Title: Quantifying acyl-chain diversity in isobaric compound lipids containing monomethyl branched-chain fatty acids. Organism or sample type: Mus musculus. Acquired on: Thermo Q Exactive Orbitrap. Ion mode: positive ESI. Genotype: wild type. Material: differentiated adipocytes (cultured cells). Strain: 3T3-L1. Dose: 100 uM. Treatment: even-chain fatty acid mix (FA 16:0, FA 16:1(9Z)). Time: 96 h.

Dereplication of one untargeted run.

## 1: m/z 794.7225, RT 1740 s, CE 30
S [25-60%] at m/z 95.086 [C7H11+], 717.688, 324.070, 71.085 [C5H11+], 145.164, 57.070 [C4H9+], 97.101 [C7H13+], 77.107.
Vs [above 60% of base peak] at m/z 521.454 [C33H61O4+], 549.481, 523.470 [C33H63O4+].
C49H96NO6+; most likely C49H92O6 as [M+NH4]+. No structure assigned. Likely class: Glycerolipids. (p = 0.98)

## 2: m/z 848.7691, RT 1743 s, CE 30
M [5-25%] at m/z 69.070 [C5H9+], 71.085 [C5H11+], 121.101 [C9H13+], 67.054 [C5H7+], 237.221 [C16H29O+], 109.101 [C8H13+].
S [25-60%] at m/z 81.069 [C6H9+], 95.085 [C7H11+], 83.085 [C6H11+], 97.101 [C7H13+], 92.009.
Vs [above 60% of base peak] at m/z 577.519 [C37H69O4+], 549.485 [C35H65O4+], 575.500 [C37H67O4+].
The ion is C53H102NO6+. Likely class: Glycerolipids. (p = 1.00)

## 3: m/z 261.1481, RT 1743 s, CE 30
M [5-25%] at m/z 57.070 [C4H9+], 71.085 [C5H11+].
Vs [above 60% of base peak] at m/z 149.023 [C8H5O3+].
The ion is C16H21O3+. (p = 1.00)

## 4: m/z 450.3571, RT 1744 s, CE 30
M [5-25%] at m/z 149.023 [C8H5O3+].
Vs [above 60% of base peak] at m/z 60.081 [C3H10N+].
Ion formula probably C27H48NO4+. (p = 0.56)

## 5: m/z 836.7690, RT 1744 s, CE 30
S [25-60%] at m/z 109.101 [C8H13+], 85.101 [C6H13+], 537.484 [C34H65O4+], 577.517 [C37H69O4+], 92.011, 81.070 [C6H9+], 355.263 [C24H35O2+], 283.262 [C18H35O2+], 676.282, 83.085 [C6H11+], 551.507.
Vs [above 60% of base peak] at m/z 563.498, 95.085 [C7H11+], 71.085 [C5H11+].
Level 3: TG 49:1 | C52H98O6 | [M+NH4]+. Only the total of carbons and double bonds is known.

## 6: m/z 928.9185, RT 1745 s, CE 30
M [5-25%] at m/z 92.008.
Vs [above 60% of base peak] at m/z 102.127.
No confident match or formula.

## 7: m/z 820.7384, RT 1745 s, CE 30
M [5-25%] at m/z 135.116 [C10H15+], 57.070 [C4H9+], 123.116 [C9H15+], 71.085 [C5H11+].
S [25-60%] at m/z 95.085 [C7H11+], 81.070 [C6H9+], 121.101 [C9H13+], 547.470 [C35H63O4+], 67.054 [C5H7+], 83.085 [C6H11+], 109.101 [C8H13+], 69.070 [C5H9+], 97.101 [C7H13+].
Vs [above 60% of base peak] at m/z 549.487 [C35H65O4+].
triacylglycerol; TG 48:2; C51H94O6; [M+NH4]+. Sum composition; the individual chains are not resolved.

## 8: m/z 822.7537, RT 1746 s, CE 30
M [5-25%] at m/z 81.070 [C6H9+], 71.085 [C5H11+], 57.070 [C4H9+], 69.070 [C5H9+], 109.101 [C8H13+], 85.101 [C6H13+], 83.085 [C6H11+], 237.220 [C16H29O+], 97.101 [C7H13+], 92.010, 137.132 [C10H17+].
S [25-60%] at m/z 551.503 [C35H67O4+], 95.085 [C7H11+].
Vs [above 60% of base peak] at m/z 549.486 [C35H65O4+].
Lipid: TG 48:1 (C51H96O6, [M+NH4]+).

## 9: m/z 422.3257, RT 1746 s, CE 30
W [below 5%] at m/z 102.932.
M [5-25%] at m/z 71.085 [C5H11+], 57.070 [C4H9+], 167.034 [C8H7O4+], 92.011, 272.200, 79.102.
Vs [above 60% of base peak] at m/z 149.023 [C8H5O3+].
C25H44NO4+; most likely C25H40O4 as [M+NH4]+. No structure assigned. Likely class: Benzene and substituted derivatives. (p = 0.93)

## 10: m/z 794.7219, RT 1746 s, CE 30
S [25-60%] at m/z 523.470 [C33H63O4+], 521.454 [C33H61O4+], 81.069 [C6H9+], 535.484, 57.070 [C4H9+], 549.481, 69.070 [C5H9+], 684.130, 460.702, 487.268, 93.069 [C7H9+], 85.101 [C6H13+], 71.085 [C5H11+].
Vs [above 60% of base peak] at m/z 92.011.
Ion formula probably C49H96NO6+.

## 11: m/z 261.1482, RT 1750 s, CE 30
M [5-25%] at m/z 57.070 [C4H9+], 71.085 [C5H11+].
Vs [above 60% of base peak] at m/z 149.023 [C8H5O3+].
The ion is C16H21O3+. (p = 1.00)

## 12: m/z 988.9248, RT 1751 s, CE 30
S [25-60%] at m/z 605.542, 69.070 [C5H9+], 83.085 [C6H11+], 88.112, 687.622, 92.008, 97.101 [C7H13+], 577.517 [C37H69O4+], 619.270, 214.938.
Vs [above 60% of base peak] at m/z 81.070 [C6H9+], 715.657 [C47H87O4+], 689.635, 95.086 [C7H11+].
The ion is C63H122NO6+. (p = 1.00)

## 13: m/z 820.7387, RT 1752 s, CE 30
M [5-25%] at m/z 81.070 [C6H9+], 83.085 [C6H11+], 95.086 [C7H11+], 237.221 [C16H29O+], 69.070 [C5H9+], 135.117 [C10H15+], 97.101 [C7H13+], 121.101 [C9H13+], 109.101 [C8H13+], 57.070 [C4H9+], 123.116 [C9H15+], 71.085 [C5H11+].
S [25-60%] at m/z 547.472 [C35H63O4+].
Vs [above 60% of base peak] at m/z 549.487 [C35H65O4+].
triacylglycerol; TG 48:2; C51H94O6; [M+NH4]+.

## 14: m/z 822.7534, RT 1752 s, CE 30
M [5-25%] at m/z 85.101 [C6H13+], 123.116 [C9H15+], 92.012, 67.054 [C5H7+], 121.101 [C9H13+].
S [25-60%] at m/z 551.503 [C35H67O4+], 95.085 [C7H11+], 81.069 [C6H9+], 71.085 [C5H11+], 57.070 [C4H9+], 109.101 [C8H13+], 69.070 [C5H9+], 83.085 [C6H11+].
Vs [above 60% of base peak] at m/z 549.485 [C35H65O4+].
[M+NH4]+ of TG 48:1, C51H96O6 (rule-based lipid annotation).

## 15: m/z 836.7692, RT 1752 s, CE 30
M [5-25%] at m/z 301.260, 62.927.
S [25-60%] at m/z 95.085 [C7H11+], 83.085 [C6H11+], 97.101 [C7H13+], 541.686, 577.520, 85.101 [C6H13+], 81.070 [C6H9+], 451.273, 174.101.
Vs [above 60% of base peak] at m/z 92.011, 563.502 [C36H67O4+].
The ion is C52H102NO6+. (p = 1.00)

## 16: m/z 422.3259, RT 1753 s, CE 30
W [below 5%] at m/z 66.954.
M [5-25%] at m/z 71.085 [C5H11+], 167.034 [C8H7O4+], 57.070 [C4H9+], 92.011, 245.748, 214.817.
Vs [above 60% of base peak] at m/z 149.023 [C8H5O3+].
C25H44NO4+; most likely C25H40O4 as [M+NH4]+. No structure assigned. (p = 0.93)

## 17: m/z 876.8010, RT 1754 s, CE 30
M [5-25%] at m/z 109.101 [C8H13+], 158.832, 862.000, 432.719, 195.875.
S [25-60%] at m/z 603.530, 88.112, 95.085 [C7H11+], 83.085 [C6H11+], 67.054 [C5H7+], 92.009, 81.070 [C6H9+], 499.296.
Vs [above 60% of base peak] at m/z 577.516 [C37H69O4+].
The ion is C55H106NO6+. (p = 0.98)

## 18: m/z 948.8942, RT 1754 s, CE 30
S [25-60%] at m/z 74.096, 81.070 [C6H9+], 535.467, 97.102 [C7H13+], 85.101 [C6H13+], 69.070 [C5H9+], 425.995.
Vs [above 60% of base peak] at m/z 677.641 [C44H85O4+], 71.086 [C5H11+], 563.498, 675.625 [C44H83O4+], 549.486 [C35H65O4+], 109.101 [C8H13+], 95.086 [C7H11+].
The ion is C60H118NO6+. (p = 0.99)

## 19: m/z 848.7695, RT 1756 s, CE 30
S [25-60%] at m/z 121.101 [C9H13+], 109.101 [C8H13+], 97.101 [C7H13+], 67.054 [C5H7+], 135.117 [C10H15+], 71.085 [C5H11+], 85.101 [C6H13+].
Vs [above 60% of base peak] at m/z 95.085 [C7H11+], 549.486 [C35H65O4+], 81.070 [C6H9+], 577.518 [C37H69O4+], 83.085 [C6H11+], 575.502 [C37H67O4+], 69.070 [C5H9+].
[M+NH4]+ of TG 50:2, C53H98O6 (rule-based lipid annotation).

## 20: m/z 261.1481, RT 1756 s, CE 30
M [5-25%] at m/z 57.070 [C4H9+], 71.085 [C5H11+].
Vs [above 60% of base peak] at m/z 149.023 [C8H5O3+].
The ion is C16H21O3+. Likely class: Benzene and substituted derivatives. (p = 1.00)
